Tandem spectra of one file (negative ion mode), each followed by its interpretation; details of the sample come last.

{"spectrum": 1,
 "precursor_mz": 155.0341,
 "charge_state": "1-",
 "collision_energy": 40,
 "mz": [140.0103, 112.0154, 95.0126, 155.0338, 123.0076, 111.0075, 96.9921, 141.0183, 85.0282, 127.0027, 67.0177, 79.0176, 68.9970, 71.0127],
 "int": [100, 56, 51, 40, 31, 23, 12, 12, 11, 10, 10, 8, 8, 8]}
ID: The ion is C7H7O4-. Estimated probability 0.92. RT 0.0 min.
Fragment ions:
  155.0338 = C7H7O4- precursor
  141.0183 = C6H5O4- (loss of CH2)
  140.0103 = C6H4O4-•
  127.0027 = C5H3O4- (loss of C2H4)
  112.0154 = C5H4O3-•
  111.0075 = C5H3O3- (loss of C2H4O)
  96.9921 = C4HO3- (loss of C3H6O)
  95.0126 = C5H3O2- (loss of C2H4O2)
  85.0282 = C4H5O2- (loss of C3H2O2)
  79.0176 = C5H3O- (loss of C2H4O3)
  71.0127 = C3H3O2- (loss of C4H4O2)
  68.9970 = C3HO2- (loss of C4H6O2)
  67.0177 = C4H3O- (loss of C3H4O3)

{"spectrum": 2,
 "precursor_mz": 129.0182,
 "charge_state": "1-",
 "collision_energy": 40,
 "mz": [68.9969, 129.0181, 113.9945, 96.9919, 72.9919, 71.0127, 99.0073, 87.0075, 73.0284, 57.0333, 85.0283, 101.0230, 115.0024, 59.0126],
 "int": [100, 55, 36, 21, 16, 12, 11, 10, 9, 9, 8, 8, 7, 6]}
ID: The ion is C5H5O4-. Estimated probability 0.91. RT 0.4 min.
Fragment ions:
  129.0181 = C5H5O4- precursor
  115.0024 = C4H3O4- (loss of CH2)
  113.9945 = C4H2O4-•
  101.0230 = C4H5O3- (loss of CO)
  99.0073 = C4H3O3- (loss of CH2O)
  96.9919 = C4HO3- (loss of CH4O)
  87.0075 = C3H3O3- (loss of C2H2O)
  85.0283 = C4H5O2- (loss of CO2)
  73.0284 = C3H5O2- (loss of C2O2)
  72.9919 = C2HO3- (loss of C3H4O)
  71.0127 = C3H3O2- (loss of C2H2O2)
  68.9969 = C3HO2- (loss of C2H4O2)
  59.0126 = C2H3O2- (loss of C3H2O2)
  57.0333 = C3H5O- (loss of C2O3)

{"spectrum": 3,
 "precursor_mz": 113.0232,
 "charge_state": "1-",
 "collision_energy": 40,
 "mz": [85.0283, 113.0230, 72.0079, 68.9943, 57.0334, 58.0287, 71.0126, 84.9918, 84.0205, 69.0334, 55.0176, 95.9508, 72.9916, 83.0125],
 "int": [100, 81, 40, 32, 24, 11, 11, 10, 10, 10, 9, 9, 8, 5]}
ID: The ion is C5H5O3-. Possibly formed in the source. Estimated probability 0.94. RT 0.1 min.
Fragment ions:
  113.0230 = C5H5O3- precursor
  85.0283 = C4H5O2- (loss of CO)
  84.9918 = C3HO3- (loss of C2H4)
  83.0125 = C4H3O2- (loss of CH2O)
  72.9916 = C2HO3- (loss of C3H4)
  71.0126 = C3H3O2- (loss of C2H2O)
  69.0334 = C4H5O- (loss of CO2)
  57.0334 = C3H5O- (loss of C2O2)
  55.0176 = C3H3O- (loss of C2H2O2)

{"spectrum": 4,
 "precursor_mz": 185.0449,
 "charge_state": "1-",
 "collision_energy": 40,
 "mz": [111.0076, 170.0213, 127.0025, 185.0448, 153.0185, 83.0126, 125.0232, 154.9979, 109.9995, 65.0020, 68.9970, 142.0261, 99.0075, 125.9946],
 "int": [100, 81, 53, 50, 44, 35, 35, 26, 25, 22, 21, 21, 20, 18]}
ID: Ion formula probably C8H9O5-. Estimated probability 0.77. RT 0.1 min.
Fragment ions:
  185.0448 = C8H9O5- precursor
  170.0213 = C7H6O5-•
  153.0185 = C7H5O4- (loss of CH4O)
  142.0261 = C6H6O4-•
  127.0025 = C5H3O4- (loss of C3H6O)
  125.0232 = C6H5O3- (loss of C2H4O2)
  111.0076 = C5H3O3- (loss of C3H6O2)
  99.0075 = C4H3O3- (loss of C4H6O2)
  83.0126 = C4H3O2-
  68.9970 = C3HO2-
  65.0020 = C4HO-

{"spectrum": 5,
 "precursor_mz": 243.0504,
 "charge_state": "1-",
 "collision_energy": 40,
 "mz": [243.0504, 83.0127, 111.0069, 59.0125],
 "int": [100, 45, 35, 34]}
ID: The ion is C10H11O7-. Estimated probability 0.94. RT 0.3 min.
Fragment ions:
  243.0504 = C10H11O7- precursor
  83.0127 = C4H3O2-
  59.0125 = C2H3O2-

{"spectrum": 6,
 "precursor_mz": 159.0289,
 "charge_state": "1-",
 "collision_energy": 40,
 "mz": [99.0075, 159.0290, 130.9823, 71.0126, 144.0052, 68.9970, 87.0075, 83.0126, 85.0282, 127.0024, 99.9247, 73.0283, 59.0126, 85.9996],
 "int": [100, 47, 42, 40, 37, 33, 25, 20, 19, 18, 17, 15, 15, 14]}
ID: The ion is C6H7O5-. Estimated probability 0.92. RT 0.1 min.
Fragment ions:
  159.0290 = C6H7O5- precursor
  144.0052 = C5H4O5-•
  127.0024 = C5H3O4- (loss of CH4O)
  99.0075 = C4H3O3- (loss of C2H4O2)
  87.0075 = C3H3O3- (loss of C3H4O2)
  85.0282 = C4H5O2- (loss of C2H2O3)
  83.0126 = C4H3O2- (loss of C2H4O3)
  73.0283 = C3H5O2- (loss of C3H2O3)
  71.0126 = C3H3O2- (loss of C3H4O3)
  68.9970 = C3HO2- (loss of C3H6O3)
  59.0126 = C2H3O2-

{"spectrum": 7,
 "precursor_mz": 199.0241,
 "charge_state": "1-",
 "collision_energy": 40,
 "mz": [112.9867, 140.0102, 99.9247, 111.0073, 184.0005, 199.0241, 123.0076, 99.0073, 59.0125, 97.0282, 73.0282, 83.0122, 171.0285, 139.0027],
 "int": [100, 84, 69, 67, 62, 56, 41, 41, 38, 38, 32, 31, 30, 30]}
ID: The ion is C8H7O6-. Estimated probability 0.98. RT 0.1 min.
Fragment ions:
  199.0241 = C8H7O6- precursor
  184.0005 = C7H4O6-•
  171.0285 = C7H7O5- (loss of CO)
  140.0102 = C6H4O4-•
  112.9867 = C4HO4- (loss of C4H6O2)
  111.0073 = C5H3O3- (loss of C3H4O3)
  99.0073 = C4H3O3-
  97.0282 = C5H5O2-
  83.0122 = C4H3O2-
  59.0125 = C2H3O2-

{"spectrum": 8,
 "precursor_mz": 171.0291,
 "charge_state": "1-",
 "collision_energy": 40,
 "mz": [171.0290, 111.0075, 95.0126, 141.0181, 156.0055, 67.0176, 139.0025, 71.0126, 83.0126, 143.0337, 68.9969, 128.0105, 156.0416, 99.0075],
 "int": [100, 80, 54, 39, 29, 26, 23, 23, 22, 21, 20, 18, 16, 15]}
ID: The ion is C7H7O5-. Estimated probability 0.91. Co-elutes with scan 7, which gives this ion as a fragment: possibly formed in the source. RT 0.0 min.
Fragment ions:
  171.0290 = C7H7O5- precursor
  156.0055 = C6H4O5-•
  143.0337 = C6H7O4- (loss of CO)
  141.0181 = C6H5O4- (loss of CH2O)
  128.0105 = C5H4O4-•
  111.0075 = C5H3O3- (loss of C2H4O2)
  99.0075 = C4H3O3- (loss of C3H4O2)
  95.0126 = C5H3O2- (loss of C2H4O3)
  83.0126 = C4H3O2- (loss of C3H4O3)
  71.0126 = C3H3O2-
  68.9969 = C3HO2-
  67.0176 = C4H3O-

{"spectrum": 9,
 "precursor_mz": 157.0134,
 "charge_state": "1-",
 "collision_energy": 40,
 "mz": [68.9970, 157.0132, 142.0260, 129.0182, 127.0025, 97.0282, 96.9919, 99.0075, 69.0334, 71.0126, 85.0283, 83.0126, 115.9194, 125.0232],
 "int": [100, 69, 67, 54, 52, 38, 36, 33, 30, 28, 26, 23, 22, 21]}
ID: The ion is C6H5O5-. Estimated probability 0.91. RT 0.1 min.
Fragment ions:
  157.0132 = C6H5O5- precursor
  129.0182 = C5H5O4- (loss of CO)
  127.0025 = C5H3O4- (loss of CH2O)
  99.0075 = C4H3O3- (loss of C2H2O2)
  96.9919 = C4HO3- (loss of C2H4O2)
  85.0283 = C4H5O2- (loss of C2O3)
  83.0126 = C4H3O2- (loss of C2H2O3)
  71.0126 = C3H3O2- (loss of C3H2O3)
  69.0334 = C4H5O- (loss of C2O4)
  68.9970 = C3HO2- (loss of C3H4O3)

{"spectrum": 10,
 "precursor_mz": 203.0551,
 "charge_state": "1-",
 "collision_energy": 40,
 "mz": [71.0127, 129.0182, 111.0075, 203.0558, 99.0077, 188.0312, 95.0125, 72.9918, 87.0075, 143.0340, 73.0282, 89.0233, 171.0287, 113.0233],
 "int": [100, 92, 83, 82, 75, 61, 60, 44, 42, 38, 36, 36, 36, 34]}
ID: Ion formula probably C8H11O6-. Estimated probability 0.88. RT 0.3 min.
Fragment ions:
  203.0558 = C8H11O6- precursor
  188.0312 = C7H8O6-•
  171.0287 = C7H7O5- (loss of CH4O)
  143.0340 = C6H7O4- (loss of C2H4O2)
  129.0182 = C5H5O4- (loss of C3H6O2)
  113.0233 = C5H5O3- (loss of C3H6O3)
  111.0075 = C5H3O3- (loss of C3H8O3)
  99.0077 = C4H3O3-
  95.0125 = C5H3O2-
  89.0233 = C3H5O3-
  87.0075 = C3H3O3-
  73.0282 = C3H5O2-
  72.9918 = C2HO3-
  71.0127 = C3H3O2-

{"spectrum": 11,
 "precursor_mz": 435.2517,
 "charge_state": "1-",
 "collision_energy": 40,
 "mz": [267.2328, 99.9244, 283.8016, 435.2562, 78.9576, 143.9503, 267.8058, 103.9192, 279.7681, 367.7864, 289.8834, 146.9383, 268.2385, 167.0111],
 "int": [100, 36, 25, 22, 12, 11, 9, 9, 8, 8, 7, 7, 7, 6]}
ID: Ion C21H40O7P-, likely [M-H]- of C21H41O7P; structure open. Estimated probability 0.95. RT 0.2 min.
Chance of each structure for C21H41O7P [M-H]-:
  0.16 CCCCCCCC=CCCCCCCCC(=O)OCC(O)COP(=O)(O)OC (in silico)
  0.84 not listed
Fragment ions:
  267.2328 = C17H31O2-
  167.0111 = C4H8O5P-
  78.9576 = O3P-

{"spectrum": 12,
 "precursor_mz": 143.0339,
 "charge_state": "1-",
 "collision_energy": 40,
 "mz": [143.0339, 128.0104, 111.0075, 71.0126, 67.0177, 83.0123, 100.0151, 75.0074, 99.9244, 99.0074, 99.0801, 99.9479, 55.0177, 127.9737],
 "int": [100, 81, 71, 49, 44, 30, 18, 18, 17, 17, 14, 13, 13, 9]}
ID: The ion is C6H7O4-. Estimated probability 0.91. May be an in-source fragment of scan 8. RT 0.1 min.
Fragment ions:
  143.0339 = C6H7O4- precursor
  128.0104 = C5H4O4-•
  111.0075 = C5H3O3- (loss of CH4O)
  99.0074 = C4H3O3- (loss of C2H4O)
  83.0123 = C4H3O2- (loss of C2H4O2)
  75.0074 = C2H3O3- (loss of C4H4O)
  71.0126 = C3H3O2- (loss of C3H4O2)
  67.0177 = C4H3O- (loss of C2H4O3)
  55.0177 = C3H3O- (loss of C3H4O3)

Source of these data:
Organism: Edwardsiella tarda
MS platform: Agilent 6470A
Medium: M9 minimal medium
Material: Bacterial cells
Time: 5 h
Strain: ATCC 15947
Treatment: control (no arginine)
Sample: sample source: Wild-type
Dataset: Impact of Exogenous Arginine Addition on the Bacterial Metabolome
